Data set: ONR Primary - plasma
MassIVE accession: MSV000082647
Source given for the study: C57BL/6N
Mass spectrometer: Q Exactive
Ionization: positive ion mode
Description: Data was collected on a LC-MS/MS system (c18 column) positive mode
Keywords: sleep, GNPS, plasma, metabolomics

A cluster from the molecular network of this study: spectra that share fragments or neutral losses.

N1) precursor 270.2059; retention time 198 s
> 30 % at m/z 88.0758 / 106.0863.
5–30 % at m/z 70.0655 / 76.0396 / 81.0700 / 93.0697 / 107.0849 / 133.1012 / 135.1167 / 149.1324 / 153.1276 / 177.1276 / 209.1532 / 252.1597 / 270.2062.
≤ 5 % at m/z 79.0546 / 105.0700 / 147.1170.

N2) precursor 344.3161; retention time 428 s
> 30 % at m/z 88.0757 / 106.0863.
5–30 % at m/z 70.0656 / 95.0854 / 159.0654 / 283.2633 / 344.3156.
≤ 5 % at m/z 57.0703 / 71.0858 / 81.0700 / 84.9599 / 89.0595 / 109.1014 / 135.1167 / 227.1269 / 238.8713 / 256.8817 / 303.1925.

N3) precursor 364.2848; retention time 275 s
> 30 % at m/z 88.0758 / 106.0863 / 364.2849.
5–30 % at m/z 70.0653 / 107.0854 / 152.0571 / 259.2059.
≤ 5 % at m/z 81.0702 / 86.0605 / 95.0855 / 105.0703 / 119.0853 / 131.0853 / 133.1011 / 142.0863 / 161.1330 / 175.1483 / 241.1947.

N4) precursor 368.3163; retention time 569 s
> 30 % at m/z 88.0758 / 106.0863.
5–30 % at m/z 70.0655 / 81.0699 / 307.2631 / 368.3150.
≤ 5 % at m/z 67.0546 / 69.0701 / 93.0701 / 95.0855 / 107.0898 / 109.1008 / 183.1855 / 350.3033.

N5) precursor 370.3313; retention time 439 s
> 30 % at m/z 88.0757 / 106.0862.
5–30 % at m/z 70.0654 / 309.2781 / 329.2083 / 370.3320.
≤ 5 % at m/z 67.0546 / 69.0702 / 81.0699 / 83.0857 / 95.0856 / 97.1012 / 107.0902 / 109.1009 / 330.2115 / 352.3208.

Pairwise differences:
N5 vs N4: delta m/z 2.0150, +H2
N5 vs N2: delta m/z 26.0151, +C2H2
N5 vs N3: delta m/z 6.0465, +H6
N4 vs N1: delta m/z 98.1104, +C7H14

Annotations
N5: Tentative: FA 18:1 amide of diethanolamine (C22H43NO3, [M+H]+). Double-bond position and branching are not determined.
N4: Lipid FA 18:2 amide of diethanolamine (C22H41NO3, [M+H]+); chains and positions are not fixed.
N2: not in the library; C20H41NO3 as [M+H]+, related to N5 by -C2H2. Likely change: C2H2 fewer.
N3: Assigned ions: 106.0863 C4H12NO2+, 88.0758 C4H10NO+. Ion formula probably C22H38NO3+. Estimated probability 0.79.
N1: Fragments: 135.1167 C10H15+, 106.0863 C4H12NO2+, 88.0758 C4H10NO+, 76.0396 C2H6NO2+. Ion formula C15H28NO3+; adduct and structure open. Estimated probability 0.99.
